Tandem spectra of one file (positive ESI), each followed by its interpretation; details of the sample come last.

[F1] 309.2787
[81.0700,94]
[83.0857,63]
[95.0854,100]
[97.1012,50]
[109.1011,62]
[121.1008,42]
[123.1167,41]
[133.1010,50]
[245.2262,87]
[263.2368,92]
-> C20H36O2, seen as [M+H]+: FA 18:2 ethyl ester. The chain is known only by its carbons and double bonds. Retention time: 7.2 min.
Annotated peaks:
- 81.0700: C6H9+
- 83.0857: C6H11+
- 95.0854: C7H11+
- 97.1012: C7H13+
- 109.1011: C8H13+
- 123.1167: C9H15+
- 133.1010: C10H13+
- 245.2262: C18H29+
- 263.2368: C18H31O+

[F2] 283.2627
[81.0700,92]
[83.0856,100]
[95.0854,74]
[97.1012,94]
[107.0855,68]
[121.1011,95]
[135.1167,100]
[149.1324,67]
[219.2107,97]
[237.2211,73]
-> Level 3: C18H34O2 | [M+H]+ | FA 18:1 or isomer. Retention time: 7.3 min.
Annotated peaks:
- 81.0700: C6H9+
- 83.0856: C6H11+
- 95.0854: C7H11+
- 97.1012: C7H13+
- 107.0855: C8H11+
- 135.1167: C10H15+
- 149.1324: C11H17+
- 219.2107: C16H27+

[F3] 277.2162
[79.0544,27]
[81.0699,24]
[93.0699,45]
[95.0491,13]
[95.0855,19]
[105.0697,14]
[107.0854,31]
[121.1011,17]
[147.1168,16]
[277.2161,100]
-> Ion formula C18H29O2+; adduct and structure open. Retention time: 7.3 min.
Annotated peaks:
- 79.0544: C6H7+
- 81.0699: C6H9+
- 93.0699: C7H9+
- 95.0491: C6H7O+
- 95.0855: C7H11+
- 105.0697: C8H9+
- 107.0854: C8H11+
- 147.1168: C11H15+
- 277.2161: precursor

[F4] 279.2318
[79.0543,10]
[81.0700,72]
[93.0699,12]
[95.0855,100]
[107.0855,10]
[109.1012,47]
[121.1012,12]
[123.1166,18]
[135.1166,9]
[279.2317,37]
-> Tentative: FA 18:3 (C18H30O2, [M+H]+). Retention time: 7.4 min.
Annotated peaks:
- 79.0543: C6H7+
- 81.0700: C6H9+
- 93.0699: C7H9+
- 95.0855: C7H11+
- 107.0855: C8H11+
- 109.1012: C8H13+
- 123.1166: C9H15+
- 135.1166: C10H15+
- 279.2317: precursor

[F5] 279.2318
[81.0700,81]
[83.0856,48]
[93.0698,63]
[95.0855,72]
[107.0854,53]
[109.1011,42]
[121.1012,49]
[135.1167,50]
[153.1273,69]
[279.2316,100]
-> Ion formula C18H31O2+; adduct and structure open. Retention time: 7.5 min.
Annotated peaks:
- 81.0700: C6H9+
- 83.0856: C6H11+
- 93.0698: C7H9+
- 95.0855: C7H11+
- 107.0854: C8H11+
- 109.1011: C8H13+
- 135.1167: C10H15+
- 153.1273: C10H17O+
- 279.2316: precursor

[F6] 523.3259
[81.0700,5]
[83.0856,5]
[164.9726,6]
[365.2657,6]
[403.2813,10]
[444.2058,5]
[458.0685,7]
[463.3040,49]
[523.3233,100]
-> C27H48NaO8+; most likely C27H48O8 as [M+Na]+. No structure assigned. Retention time: 7.9 min.
Structure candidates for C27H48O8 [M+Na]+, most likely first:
- 0.23 2,3-diacetyloxypropyl 12-acetyloxyoctadecanoate, CCCCCCC(CCCCCCCCCCC(=O)OCC(COC(C)=O)OC(C)=O)OC(C)=O
- 0.08 CCCCCCCC(CCCCCCCCCC(=O)OCC(COC(C)=O)OC(C)=O)OC(C)=O
- 0.05 2,3-diacetyloxypropyl 3-acetyloxyoctadecanoate, CCCCCCCCCCCCCCCC(CC(=O)OCC(COC(C)=O)OC(C)=O)OC(C)=O
- 0.05 1,3-diacetyloxypropan-2-yl 9-acetyloxyoctadecanoate, CCCCCCCCCC(CCCCCCCC(=O)OC(COC(C)=O)COC(C)=O)OC(C)=O
- 0.04 1,3-diacetyloxypropan-2-yl 10-acetyloxyoctadecanoate, CCCCCCCCC(CCCCCCCCC(=O)OC(COC(C)=O)COC(C)=O)OC(C)=O
- 0.55 not listed
Annotated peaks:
- 81.0700: C6H9+
- 83.0856: C6H11+
- 365.2657: C20H38NaO4+
- 403.2813: C23H40NaO4+
- 523.3233: precursor

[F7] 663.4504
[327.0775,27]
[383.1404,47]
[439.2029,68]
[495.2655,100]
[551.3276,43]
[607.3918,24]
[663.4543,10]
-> Ion formula C42H64O4P+; adduct and structure open. Retention time: 8.6 min.
Annotated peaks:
- 327.0775: C18H16O4P+
- 383.1404: C22H24O4P+
- 439.2029: C26H32O4P+
- 495.2655: C30H40O4P+
- 551.3276: C34H48O4P+
- 607.3918: C38H56O4P+
- 663.4543: precursor

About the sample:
Source given for the study: Homo sapiens
Mass spectrometer: Q Exactive
Study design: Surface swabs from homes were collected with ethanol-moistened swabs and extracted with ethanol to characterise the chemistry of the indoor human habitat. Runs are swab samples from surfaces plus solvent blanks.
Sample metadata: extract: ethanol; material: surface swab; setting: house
Data set: Homechem LCMS data
MassIVE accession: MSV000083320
